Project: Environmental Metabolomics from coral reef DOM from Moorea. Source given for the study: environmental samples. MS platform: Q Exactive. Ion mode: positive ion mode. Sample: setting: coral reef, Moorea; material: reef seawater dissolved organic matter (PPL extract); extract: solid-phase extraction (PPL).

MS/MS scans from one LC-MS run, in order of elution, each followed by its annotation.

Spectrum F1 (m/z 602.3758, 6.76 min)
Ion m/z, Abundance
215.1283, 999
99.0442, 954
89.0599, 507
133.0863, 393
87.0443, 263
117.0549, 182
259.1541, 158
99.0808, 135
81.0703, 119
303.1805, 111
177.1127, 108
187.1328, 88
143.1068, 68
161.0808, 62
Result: Likely formula C27H52O13 ([M+NH4]+, ion C27H56NO13+).
Peak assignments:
303.1805: C15H27O6+
259.1541: C13H23O5+
215.1283: C11H19O4+
187.1328: C10H19O3+
177.1127: C8H17O4+
161.0808: C7H13O4+
143.1068: C8H15O2+
133.0863: C6H13O3+
117.0549: C5H9O3+
99.0808: C6H11O+
99.0442: C5H7O2+
89.0599: C4H9O2+
87.0443: C4H7O2+
81.0703: C6H9+

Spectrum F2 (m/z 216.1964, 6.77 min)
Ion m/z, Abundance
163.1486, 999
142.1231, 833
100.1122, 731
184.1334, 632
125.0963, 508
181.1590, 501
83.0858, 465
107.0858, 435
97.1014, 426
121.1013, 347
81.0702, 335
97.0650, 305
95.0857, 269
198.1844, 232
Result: The ion is C12H26NO2+.
Peak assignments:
181.1590: C12H21O+ loss of H2O + NH3
163.1486: C12H19+ loss of 2 H2O + NH3
142.1231: C8H16NO+ loss of C4H10O
121.1013: C9H13+ loss of C3H13NO2
107.0858: C8H11+
100.1122: C6H14N+
97.1014: C7H13+
97.0650: C6H9O+
95.0857: C7H11+
83.0858: C6H11+
81.0702: C6H9+

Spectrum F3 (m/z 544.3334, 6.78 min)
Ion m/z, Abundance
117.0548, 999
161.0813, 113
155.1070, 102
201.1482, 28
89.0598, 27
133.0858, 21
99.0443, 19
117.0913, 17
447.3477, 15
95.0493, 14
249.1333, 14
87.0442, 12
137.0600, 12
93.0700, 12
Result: Likely formula C24H46O12 ([M+NH4]+, ion C24H50NO12+). Class: Carboxylic acids and derivatives.
Structure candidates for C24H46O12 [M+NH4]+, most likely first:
39% C=CCOCCOCCOCCOCCOCCOCCOCCOCCOCCOCC(=O)OC
3% COC(=O)COCCOCCOCCOCCOCCOCCOCCOCCOC1CCCCO1
58% other
Peak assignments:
161.0813: C7H13O4+
155.1070: C9H15O2+
117.0548: C5H9O3+

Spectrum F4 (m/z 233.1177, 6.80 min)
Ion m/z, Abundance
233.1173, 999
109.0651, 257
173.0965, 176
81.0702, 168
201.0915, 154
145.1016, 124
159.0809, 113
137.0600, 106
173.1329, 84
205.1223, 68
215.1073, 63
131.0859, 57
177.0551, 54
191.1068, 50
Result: The ion is C14H17O3+.
Peak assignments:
233.1173: precursor
215.1073: C14H15O2+ loss of H2O
205.1223: C13H17O2+ loss of CO
201.0915: C13H13O2+ loss of CH4O
191.1068: C12H15O2+ loss of C2H2O
177.0551: C10H9O3+ loss of C4H8
173.0965: C12H13O+ loss of C2H4O2
159.0809: C11H11O+ loss of C3H6O2
145.1016: C11H13+ loss of C3H4O3
137.0600: C8H9O2+ loss of C6H8O
131.0859: C10H11+
109.0651: C7H9O+
81.0702: C6H9+

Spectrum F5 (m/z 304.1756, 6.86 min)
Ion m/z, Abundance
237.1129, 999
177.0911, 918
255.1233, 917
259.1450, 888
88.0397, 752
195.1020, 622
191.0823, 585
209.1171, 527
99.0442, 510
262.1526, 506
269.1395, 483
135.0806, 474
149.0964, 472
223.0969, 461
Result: The ion is C14H26NO6+.
Peak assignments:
269.1395: C14H21O5+ loss of H2O + NH3
255.1233: C13H19O5+ loss of CH7NO
237.1129: C13H17O4+ loss of CH9NO2
223.0969: C12H15O4+ loss of C2H11NO2
209.1171: C12H17O3+ loss of C2H9NO3
195.1020: C11H15O3+
177.0911: C11H13O2+
149.0964: C10H13O+
135.0806: C9H11O+
99.0442: C5H7O2+

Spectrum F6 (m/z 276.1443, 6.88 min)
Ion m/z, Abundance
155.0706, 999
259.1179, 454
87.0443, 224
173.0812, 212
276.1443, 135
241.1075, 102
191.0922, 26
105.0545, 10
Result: The ion is C12H22NO6+.
Peak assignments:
276.1443: precursor
259.1179: C12H19O6+ loss of NH3
241.1075: C12H17O5+ loss of H2O + NH3
173.0812: C8H13O4+
155.0706: C8H11O3+
87.0443: C4H7O2+

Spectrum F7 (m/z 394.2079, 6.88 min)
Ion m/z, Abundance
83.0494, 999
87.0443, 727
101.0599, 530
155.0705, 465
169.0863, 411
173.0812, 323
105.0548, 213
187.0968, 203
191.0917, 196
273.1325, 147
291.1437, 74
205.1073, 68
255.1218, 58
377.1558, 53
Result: Likely formula C17H28O9 ([M+NH4]+, ion C17H32NO9+). Class: Carboxylic acids and derivatives.
Structure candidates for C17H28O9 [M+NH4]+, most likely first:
9% CCC(O)CC(=O)OC(C)CC(=O)OC(C)CC(=O)OC(C)CC(=O)O (in silico)
3% COC(=O)CC(C)OC(=O)CC(C)OC(=O)CC(C)OC(=O)CC(C)O (in silico)
88% other
Peak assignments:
291.1437: C13H23O7+
205.1073: C9H17O5+
191.0917: C8H15O5+
187.0968: C9H15O4+
173.0812: C8H13O4+
169.0863: C9H13O3+
155.0705: C8H11O3+
105.0548: C4H9O3+
101.0599: C5H9O2+
87.0443: C4H7O2+
83.0494: C5H7O+

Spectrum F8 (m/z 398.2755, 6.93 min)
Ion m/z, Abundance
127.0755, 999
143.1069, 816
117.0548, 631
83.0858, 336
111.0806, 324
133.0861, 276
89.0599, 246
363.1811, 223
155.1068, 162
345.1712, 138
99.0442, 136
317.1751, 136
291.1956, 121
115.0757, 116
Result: Likely formula C18H36O8 ([M+NH4]+, ion C18H40NO8+).
Peak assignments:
155.1068: C9H15O2+
143.1069: C8H15O2+
133.0861: C6H13O3+
127.0755: C7H11O2+
117.0548: C5H9O3+
115.0757: C6H11O2+
111.0806: C7H11O+
99.0442: C5H7O2+
89.0599: C4H9O2+
83.0858: C6H11+
